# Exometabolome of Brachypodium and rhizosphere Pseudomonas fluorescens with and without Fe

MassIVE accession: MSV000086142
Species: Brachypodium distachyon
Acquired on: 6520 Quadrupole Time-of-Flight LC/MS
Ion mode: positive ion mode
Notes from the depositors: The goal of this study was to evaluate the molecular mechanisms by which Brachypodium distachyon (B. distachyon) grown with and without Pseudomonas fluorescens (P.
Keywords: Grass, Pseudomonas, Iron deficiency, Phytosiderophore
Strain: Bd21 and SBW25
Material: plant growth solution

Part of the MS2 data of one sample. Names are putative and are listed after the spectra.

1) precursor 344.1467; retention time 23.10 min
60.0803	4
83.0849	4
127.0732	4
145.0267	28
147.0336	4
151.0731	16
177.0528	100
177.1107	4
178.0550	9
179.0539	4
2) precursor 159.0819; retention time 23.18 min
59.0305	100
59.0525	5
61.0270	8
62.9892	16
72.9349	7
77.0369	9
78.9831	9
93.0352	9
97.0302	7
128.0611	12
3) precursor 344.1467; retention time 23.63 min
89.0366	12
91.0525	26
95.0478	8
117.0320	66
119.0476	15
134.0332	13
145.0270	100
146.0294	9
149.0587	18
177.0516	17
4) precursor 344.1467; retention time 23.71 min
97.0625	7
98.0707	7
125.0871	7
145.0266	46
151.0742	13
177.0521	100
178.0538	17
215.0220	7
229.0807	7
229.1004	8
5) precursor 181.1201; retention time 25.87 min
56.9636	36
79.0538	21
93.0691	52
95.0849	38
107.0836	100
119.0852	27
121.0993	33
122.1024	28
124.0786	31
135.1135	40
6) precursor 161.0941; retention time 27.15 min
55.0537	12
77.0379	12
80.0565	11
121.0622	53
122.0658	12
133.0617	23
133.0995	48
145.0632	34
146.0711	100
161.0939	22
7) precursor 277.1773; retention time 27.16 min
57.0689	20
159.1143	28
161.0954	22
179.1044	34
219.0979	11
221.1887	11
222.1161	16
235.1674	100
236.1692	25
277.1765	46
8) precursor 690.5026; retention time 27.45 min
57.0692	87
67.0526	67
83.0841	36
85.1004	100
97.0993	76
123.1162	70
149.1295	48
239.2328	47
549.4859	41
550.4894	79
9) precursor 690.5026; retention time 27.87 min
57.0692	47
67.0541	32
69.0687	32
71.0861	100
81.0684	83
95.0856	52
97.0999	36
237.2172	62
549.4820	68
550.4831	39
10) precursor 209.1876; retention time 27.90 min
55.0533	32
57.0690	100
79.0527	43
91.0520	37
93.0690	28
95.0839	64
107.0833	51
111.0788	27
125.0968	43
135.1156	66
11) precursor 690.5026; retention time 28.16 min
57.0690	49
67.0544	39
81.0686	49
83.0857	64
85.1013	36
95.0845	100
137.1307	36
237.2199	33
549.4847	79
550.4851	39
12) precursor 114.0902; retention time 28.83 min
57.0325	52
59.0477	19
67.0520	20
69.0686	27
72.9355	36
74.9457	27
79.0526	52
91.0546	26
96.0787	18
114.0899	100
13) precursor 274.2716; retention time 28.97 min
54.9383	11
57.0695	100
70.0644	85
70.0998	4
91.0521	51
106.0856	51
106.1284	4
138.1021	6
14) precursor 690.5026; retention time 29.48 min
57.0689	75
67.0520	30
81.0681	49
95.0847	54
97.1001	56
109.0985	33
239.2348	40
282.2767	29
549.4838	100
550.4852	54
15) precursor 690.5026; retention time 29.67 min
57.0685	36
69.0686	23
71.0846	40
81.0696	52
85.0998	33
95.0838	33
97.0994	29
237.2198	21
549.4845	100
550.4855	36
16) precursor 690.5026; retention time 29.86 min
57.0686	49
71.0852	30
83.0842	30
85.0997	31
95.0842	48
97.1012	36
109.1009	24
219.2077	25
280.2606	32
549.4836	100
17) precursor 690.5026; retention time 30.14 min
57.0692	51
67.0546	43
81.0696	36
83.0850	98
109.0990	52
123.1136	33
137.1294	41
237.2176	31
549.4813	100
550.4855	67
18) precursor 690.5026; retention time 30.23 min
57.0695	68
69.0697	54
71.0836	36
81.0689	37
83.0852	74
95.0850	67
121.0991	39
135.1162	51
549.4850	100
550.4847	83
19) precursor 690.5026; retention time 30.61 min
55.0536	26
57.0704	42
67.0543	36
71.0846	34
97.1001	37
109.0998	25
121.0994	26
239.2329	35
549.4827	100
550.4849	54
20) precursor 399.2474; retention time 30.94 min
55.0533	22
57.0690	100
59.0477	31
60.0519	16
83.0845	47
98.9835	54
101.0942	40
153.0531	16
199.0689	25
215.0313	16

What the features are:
1 (344.1467): Composition C19H22NO5+; not identified further. Class: Cinnamic acids and derivatives.
2 (159.0819): No annotation.
3 (344.1467): Composition C19H22NO5+; not identified further. Class: Cinnamic acids and derivatives.
4 (344.1467): Composition C19H22NO5+; not identified further. Class: Cinnamic acids and derivatives.
5 (181.1201): Composition C11H17O2+; not identified further.
Structure candidates for C11H16O2 [M+H]+, most likely first: Dihydroactinidiolide, CC1(C)CCCC2(C)OC(=O)C=C12: 24%; 8a-methyl-3,4,4a,5,6,7-hexahydro-2H-naphthalene-1,8-dione, CC12C(=O)CCCC1CCCC2=O: 8%; 2,6-dimethyl-3-oxatricyclo[5.2.1.02,6]decan-4-one, CC12CC(=O)OC1(C)C1CCC2C1: 5%; 7-oxatricyclo[4.3.3.01,6]dodecan-8-one, O=C1CC23CCCCC2(CCC3)O1: 4%; not listed: 59%
6 (161.0941): Composition C11H13O+; not identified further.
7 (277.1773): C17H25O3+; most likely C17H24O3 as [M+H]+. No structure assigned.
Structure candidates for C17H24O3 [M+H]+, most likely first: CC(=O)OC=C1C=C(C(C)(C)C)C(=O)C(C(C)(C)C)=C1: 4%; CC(=O)Oc1c(C)cc2c(c1O)C(C)CCC2C(C)C: 3%; (3,6-ditert-butyl-2-formylphenyl) acetate, CC(=O)Oc1c(C(C)(C)C)ccc(C(C)(C)C)c1C=O: 3%; not listed: 90%
8 (690.5026): PE 32:1, C37H72NO8P, [M+H]+; phosphatidylethanolamine by its class-specific fragments.
9 (690.5026): [M+H]+ of PE 32:1, C37H72NO8P (rule-based lipid annotation).
10 (209.1876): Composition C14H25O+; not identified further.
11 (690.5026): PE 32:1, C37H72NO8P, [M+H]+; phosphatidylethanolamine by its class-specific fragments. Sum composition; the individual chains are not resolved.
12 (114.0902): Composition C6H12NO+; not identified further.
13 (274.2716): Composition C16H36NO2+; not identified further. Class: Fatty Acyls.
14 (690.5026): phosphatidylethanolamine; PE 32:1; C37H72NO8P; [M+H]+.
15 (690.5026): Level 3: PE 32:1 | C37H72NO8P | [M+H]+. Only the total of carbons and double bonds is known.
16 (690.5026): [M+H]+ of PE 32:1, C37H72NO8P (rule-based lipid annotation).
17 (690.5026): Level 3: PE 32:1 | C37H72NO8P | [M+H]+.
18 (690.5026): Lipid: PE 32:1 (C37H72NO8P, [M+H]+).
19 (690.5026): PE 32:1, C37H72NO8P, [M+H]+; phosphatidylethanolamine by its class-specific fragments. Only the total of carbons and double bonds is known.
20 (399.2474): Formula C18H39O7P, ion [M+H]+. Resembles Tri(butoxyethyl)phosphate (CCCCOCCOP(=O)(OCCOCCCC)OCCOCCCC) but not peak for peak; possibly an isomer. Belongs to Organic acids and derivatives > Organic phosphoric acids and derivatives.
